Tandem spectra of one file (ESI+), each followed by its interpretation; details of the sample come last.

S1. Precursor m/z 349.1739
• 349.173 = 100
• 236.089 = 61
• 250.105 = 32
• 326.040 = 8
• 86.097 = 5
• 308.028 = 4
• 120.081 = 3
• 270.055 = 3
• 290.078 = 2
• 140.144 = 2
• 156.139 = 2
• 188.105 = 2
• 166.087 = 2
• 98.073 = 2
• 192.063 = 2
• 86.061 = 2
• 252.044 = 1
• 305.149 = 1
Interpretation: Fragment formulas: 250.105 C11H17NNaO4+, 236.089 C10H15NNaO4+, 120.081 C8H10N+, 86.097 C5H12N+. Likely formula C16H26N2O5 ([M+Na]+, ion C16H26N2NaO5+). Confidence 0.94. tR 5.0 min.

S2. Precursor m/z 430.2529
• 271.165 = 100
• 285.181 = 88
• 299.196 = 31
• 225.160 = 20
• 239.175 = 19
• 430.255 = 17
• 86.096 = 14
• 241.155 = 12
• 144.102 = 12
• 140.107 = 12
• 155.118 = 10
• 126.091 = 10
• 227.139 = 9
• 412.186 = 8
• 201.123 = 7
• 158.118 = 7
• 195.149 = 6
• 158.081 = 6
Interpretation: Likely formula C20H35N3O7 ([M+H]+, ion C20H36N3O7+). Class: Carboxylic acids and derivatives. Confidence 0.96. tR 5.0 min.

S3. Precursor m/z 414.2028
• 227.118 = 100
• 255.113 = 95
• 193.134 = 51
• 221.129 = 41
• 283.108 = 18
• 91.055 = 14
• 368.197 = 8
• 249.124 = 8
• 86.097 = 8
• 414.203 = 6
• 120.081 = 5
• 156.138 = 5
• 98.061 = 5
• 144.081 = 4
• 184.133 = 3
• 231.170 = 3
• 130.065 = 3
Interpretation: Likely formula C22H27N3O5 ([M+H]+, ion C22H28N3O5+). Class: Carboxylic acids and derivatives. Confidence 0.74. tR 5.1 min.

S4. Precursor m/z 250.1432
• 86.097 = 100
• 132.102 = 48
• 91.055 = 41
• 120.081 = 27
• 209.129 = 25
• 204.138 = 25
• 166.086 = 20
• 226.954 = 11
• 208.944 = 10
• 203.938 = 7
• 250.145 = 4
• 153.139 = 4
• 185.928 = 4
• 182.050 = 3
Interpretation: Peaks explained: 204.138 C13H18NO+, 166.086 C9H12NO2+, 132.102 C6H14NO2+, 120.081 C8H10N+, 91.055 C7H7+, 86.097 C5H12N+. Composition C14H20NO3+; not identified further. Class: Carboxylic acids and derivatives. Confidence 1.00. tR 5.1 min.

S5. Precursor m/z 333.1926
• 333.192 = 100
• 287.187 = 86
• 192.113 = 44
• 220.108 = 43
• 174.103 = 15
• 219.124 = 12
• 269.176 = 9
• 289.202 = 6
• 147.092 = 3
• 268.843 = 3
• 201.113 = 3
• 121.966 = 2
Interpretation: Assigned ions: 287.187 C16H23N4O+, 220.108 C11H14N3O2+, 192.113 C10H14N3O+. Likely formula C17H24N4O3 ([M+H]+, ion C17H25N4O3+). Class: Carboxylic acids and derivatives. Confidence 0.88. tR 5.1 min.

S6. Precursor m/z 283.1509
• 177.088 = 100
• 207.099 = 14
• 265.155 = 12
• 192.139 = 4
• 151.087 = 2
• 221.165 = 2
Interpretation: Not annotated. tR 5.2 min.

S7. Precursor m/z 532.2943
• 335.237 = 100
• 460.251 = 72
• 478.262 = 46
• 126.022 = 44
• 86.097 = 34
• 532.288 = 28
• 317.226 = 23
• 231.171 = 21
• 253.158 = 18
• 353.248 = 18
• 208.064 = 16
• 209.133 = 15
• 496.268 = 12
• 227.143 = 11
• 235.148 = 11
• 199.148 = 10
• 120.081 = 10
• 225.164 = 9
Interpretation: Main product ions: 460.251 C26H38NO4S+, 335.237 C24H31O+. Likely formula C26H45NO8S ([M+H]+, ion C26H46NO8S+). Class: Steroids and steroid derivatives. Confidence 0.96. tR 5.2 min.

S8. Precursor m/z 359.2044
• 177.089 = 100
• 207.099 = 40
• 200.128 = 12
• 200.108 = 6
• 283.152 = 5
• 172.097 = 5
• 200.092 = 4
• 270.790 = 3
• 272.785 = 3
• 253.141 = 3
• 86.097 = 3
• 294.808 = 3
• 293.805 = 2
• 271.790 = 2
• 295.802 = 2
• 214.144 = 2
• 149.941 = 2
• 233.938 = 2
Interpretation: Unknown. tR 5.2 min.

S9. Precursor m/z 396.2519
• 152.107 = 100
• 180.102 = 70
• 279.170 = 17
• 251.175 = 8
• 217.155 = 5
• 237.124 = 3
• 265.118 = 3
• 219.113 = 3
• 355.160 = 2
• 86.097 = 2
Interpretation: Unassigned. tR 5.2 min.

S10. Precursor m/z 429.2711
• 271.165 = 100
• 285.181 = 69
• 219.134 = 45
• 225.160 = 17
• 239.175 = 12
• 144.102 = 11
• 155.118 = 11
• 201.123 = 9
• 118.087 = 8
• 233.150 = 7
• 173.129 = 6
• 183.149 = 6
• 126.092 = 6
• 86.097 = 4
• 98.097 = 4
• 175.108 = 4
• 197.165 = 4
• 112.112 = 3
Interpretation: Best formula C20H36N4O6 as [M+H]+; not identified further. tR 5.3 min.

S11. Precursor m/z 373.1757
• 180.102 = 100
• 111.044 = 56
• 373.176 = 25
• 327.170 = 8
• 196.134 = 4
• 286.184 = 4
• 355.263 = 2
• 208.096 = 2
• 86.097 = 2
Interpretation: Likely formula C20H24N2O5 ([M+H]+, ion C20H25N2O5+). Class: Carboxylic acids and derivatives. Confidence 0.96. tR 5.3 min.
Candidates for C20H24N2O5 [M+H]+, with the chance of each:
  O=C(O)C(Cc1ccccc1)NC(=O)C1CCCN1Cc1ccc(CO)o1 (in silico), p=22%
  none of these, p=78%

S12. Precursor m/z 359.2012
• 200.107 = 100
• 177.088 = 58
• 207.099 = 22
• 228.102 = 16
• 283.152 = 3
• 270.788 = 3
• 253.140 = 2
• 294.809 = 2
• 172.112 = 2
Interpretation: Unknown. tR 5.3 min.

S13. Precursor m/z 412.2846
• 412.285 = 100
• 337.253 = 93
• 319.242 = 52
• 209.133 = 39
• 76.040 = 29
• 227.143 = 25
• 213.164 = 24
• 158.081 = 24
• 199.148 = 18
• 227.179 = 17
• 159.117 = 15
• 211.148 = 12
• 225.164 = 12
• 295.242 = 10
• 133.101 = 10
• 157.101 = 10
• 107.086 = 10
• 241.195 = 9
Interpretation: Composition C26H38NO3+; not identified further. Class: Steroids and steroid derivatives. Possibly formed in the source. Confidence 0.99. tR 5.3 min.

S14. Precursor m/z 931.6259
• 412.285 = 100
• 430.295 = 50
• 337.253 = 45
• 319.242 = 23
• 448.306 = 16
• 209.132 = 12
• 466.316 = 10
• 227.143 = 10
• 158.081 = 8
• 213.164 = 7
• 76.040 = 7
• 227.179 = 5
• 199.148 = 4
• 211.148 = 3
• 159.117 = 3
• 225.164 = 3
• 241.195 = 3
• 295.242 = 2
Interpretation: Composition C52H87N2O12+; not identified further. Class: Steroids and steroid derivatives. Confidence 1.00. tR 5.3 min.
Candidates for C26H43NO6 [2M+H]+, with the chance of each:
  glycocholic acid, CC(CCC(=O)NCC(=O)O)C1CCC2C3C(O)CC4CC(O)CCC4(C)C3CC(O)C12C, p=30%
  CC(CCC(=O)NCC(=O)O)C1CCC2C3(O)CCC4CC(O)CCC4(C)C3CC(O)C12C, p=8%
  glycohyocholic acid, CC(CCC(=O)NCC(=O)O)C1CCC2C3C(O)C(O)C4CC(O)CCC4(C)C3CCC12C, p=5%
  none of these, p=57%

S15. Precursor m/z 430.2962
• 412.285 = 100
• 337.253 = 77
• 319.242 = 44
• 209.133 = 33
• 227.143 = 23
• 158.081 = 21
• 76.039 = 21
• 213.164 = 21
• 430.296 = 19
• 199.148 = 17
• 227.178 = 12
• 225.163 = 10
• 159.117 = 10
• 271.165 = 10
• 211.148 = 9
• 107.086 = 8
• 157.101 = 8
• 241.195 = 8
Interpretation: Composition C26H40NO4+; not identified further. Class: Steroids and steroid derivatives. Confidence 1.00. tR 5.3 min.

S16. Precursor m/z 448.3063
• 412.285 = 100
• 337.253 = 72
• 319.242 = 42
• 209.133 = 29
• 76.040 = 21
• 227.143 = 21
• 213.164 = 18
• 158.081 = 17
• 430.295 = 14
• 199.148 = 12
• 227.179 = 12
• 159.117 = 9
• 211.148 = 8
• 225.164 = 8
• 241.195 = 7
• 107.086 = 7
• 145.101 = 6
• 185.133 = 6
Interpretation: Composition C26H42NO5+; not identified further. Class: Steroids and steroid derivatives. Confidence 1.00. tR 5.3 min.

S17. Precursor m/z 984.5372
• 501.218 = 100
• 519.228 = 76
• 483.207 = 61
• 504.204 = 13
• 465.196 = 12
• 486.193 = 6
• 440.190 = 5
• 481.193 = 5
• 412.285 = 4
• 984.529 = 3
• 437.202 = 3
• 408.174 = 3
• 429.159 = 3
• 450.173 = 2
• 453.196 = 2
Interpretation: Unassigned. tR 5.4 min.

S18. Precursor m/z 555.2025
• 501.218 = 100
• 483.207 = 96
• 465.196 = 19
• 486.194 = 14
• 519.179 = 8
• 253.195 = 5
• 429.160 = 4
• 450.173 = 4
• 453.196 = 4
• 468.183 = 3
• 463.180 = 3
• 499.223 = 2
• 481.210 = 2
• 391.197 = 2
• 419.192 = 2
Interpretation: Main product ions: 501.218 C26H26FN8O2+, 253.195 C19H25+. C26H29ClFN8O3+ fits the precursor and fragments; [M+H]+ of C26H28ClFN8O3. Structure not assigned. tR 5.4 min.

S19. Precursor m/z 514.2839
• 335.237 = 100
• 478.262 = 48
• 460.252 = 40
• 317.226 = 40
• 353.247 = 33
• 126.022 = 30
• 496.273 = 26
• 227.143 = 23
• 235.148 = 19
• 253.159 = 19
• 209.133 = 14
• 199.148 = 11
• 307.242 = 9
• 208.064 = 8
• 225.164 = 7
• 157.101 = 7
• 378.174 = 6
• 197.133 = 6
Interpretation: Composition C26H44NO7S+; not identified further. Class: Steroids and steroid derivatives. Confidence 1.00. tR 5.4 min.

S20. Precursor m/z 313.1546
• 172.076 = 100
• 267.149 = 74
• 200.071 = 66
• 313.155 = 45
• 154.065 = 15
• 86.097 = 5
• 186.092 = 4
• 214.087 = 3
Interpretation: Likely formula C18H20N2O3 ([M+H]+, ion C18H21N2O3+). Class: Carboxylic acids and derivatives. Confidence 1.00. tR 5.4 min.

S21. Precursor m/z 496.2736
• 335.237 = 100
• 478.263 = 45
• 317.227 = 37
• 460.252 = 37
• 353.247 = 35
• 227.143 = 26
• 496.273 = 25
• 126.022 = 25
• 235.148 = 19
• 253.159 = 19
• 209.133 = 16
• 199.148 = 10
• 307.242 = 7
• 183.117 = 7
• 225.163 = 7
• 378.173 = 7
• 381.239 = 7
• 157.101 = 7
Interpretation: Assigned ions: 478.263 C26H40NO5S+, 460.252 C26H38NO4S+, 335.237 C24H31O+, 317.227 C24H29+. Composition C26H42NO6S+; not identified further. Class: Steroids and steroid derivatives. Confidence 1.00. tR 5.4 min.

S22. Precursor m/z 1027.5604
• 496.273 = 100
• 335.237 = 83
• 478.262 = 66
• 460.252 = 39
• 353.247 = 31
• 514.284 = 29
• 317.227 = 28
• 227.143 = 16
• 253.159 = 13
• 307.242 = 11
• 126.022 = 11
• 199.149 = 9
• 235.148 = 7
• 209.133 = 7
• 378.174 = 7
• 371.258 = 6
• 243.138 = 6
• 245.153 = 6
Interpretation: Fragment formulas: 514.284 C26H44NO7S+, 496.273 C26H42NO6S+, 478.262 C26H40NO5S+, 460.252 C26H38NO4S+. Composition C52H87N2O14S2+; not identified further. Class: Steroids and steroid derivatives. Confidence 0.97. tR 5.5 min.

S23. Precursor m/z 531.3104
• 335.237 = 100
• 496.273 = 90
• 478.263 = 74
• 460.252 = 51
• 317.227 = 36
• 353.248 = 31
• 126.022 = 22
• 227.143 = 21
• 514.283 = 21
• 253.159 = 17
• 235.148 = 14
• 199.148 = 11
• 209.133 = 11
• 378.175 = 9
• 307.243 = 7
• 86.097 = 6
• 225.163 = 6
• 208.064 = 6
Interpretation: Level 3: related to the [M+NH4]+ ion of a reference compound, CC(CCC(=O)O)C1CCC2C3C(O)CC4CC(NCCS(=O)(=O)O)CCC4(C)C3CC(O)C12C, with -H2 (-2.0157 Da). Likely C26H43NO7S, observed as [M+NH4]+. The scaffold is a hypothesis. tR 5.5 min.

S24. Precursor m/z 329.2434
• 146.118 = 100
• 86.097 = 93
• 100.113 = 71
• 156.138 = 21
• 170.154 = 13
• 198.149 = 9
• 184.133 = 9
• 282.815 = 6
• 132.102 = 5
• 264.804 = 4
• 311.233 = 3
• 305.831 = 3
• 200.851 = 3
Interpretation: Fragments: 156.138 C9H18NO+, 146.118 C7H16NO2+, 100.113 C6H14N+, 86.097 C5H12N+. Likely formula C17H32N2O4 ([M+H]+, ion C17H33N2O4+). Class: Carboxylic acids and derivatives. Confidence 0.99. tR 5.5 min.

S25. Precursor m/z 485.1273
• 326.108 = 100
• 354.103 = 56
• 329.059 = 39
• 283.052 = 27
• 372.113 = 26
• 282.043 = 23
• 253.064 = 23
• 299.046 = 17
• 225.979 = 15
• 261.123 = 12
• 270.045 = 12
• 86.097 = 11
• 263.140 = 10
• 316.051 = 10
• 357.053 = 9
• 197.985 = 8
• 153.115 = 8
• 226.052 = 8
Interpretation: No annotation. tR 5.5 min.

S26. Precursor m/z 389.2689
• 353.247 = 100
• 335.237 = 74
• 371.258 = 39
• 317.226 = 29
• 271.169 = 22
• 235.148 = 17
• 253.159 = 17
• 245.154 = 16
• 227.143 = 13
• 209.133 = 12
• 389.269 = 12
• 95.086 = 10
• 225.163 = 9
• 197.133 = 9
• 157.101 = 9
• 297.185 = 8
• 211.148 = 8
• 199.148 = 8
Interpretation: Composition C24H37O4+; not identified further. Class: Steroids and steroid derivatives. Confidence 1.00. tR 5.5 min.

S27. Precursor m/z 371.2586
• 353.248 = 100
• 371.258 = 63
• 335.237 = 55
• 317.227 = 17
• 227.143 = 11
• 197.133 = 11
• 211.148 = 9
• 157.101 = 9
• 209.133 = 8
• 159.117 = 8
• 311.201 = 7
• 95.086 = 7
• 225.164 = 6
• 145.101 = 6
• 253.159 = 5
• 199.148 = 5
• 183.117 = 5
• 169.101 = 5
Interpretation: Main product ions: 353.248 C24H33O2+, 335.237 C24H31O+. Composition C24H35O3+; not identified further. Class: Steroids and steroid derivatives. Confidence 1.00. tR 5.5 min.

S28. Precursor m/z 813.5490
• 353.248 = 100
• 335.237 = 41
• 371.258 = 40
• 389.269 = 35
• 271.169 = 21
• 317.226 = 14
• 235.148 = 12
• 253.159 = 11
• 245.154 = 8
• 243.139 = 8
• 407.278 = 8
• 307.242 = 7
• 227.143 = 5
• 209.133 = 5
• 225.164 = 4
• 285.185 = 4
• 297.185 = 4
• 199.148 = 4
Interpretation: Composition C48H77O10+; not identified further. Class: Steroids and steroid derivatives. Confidence 1.00. tR 5.5 min.

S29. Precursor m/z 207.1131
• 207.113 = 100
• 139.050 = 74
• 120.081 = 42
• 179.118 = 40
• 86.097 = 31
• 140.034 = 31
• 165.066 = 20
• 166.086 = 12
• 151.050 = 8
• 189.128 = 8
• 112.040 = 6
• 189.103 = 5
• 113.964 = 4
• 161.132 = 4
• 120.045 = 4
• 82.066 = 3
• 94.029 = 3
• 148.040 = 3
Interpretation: Composition C11H15N2O2+; not identified further. Confidence 0.98. tR 5.6 min.

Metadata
Organism or sample type: Alteromonas
Acquired on: Q Exactive
Method: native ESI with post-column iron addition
Extract: PPL SPE, not acidified
Medium: iron-supplemented medium
Genotype: wild type
Project: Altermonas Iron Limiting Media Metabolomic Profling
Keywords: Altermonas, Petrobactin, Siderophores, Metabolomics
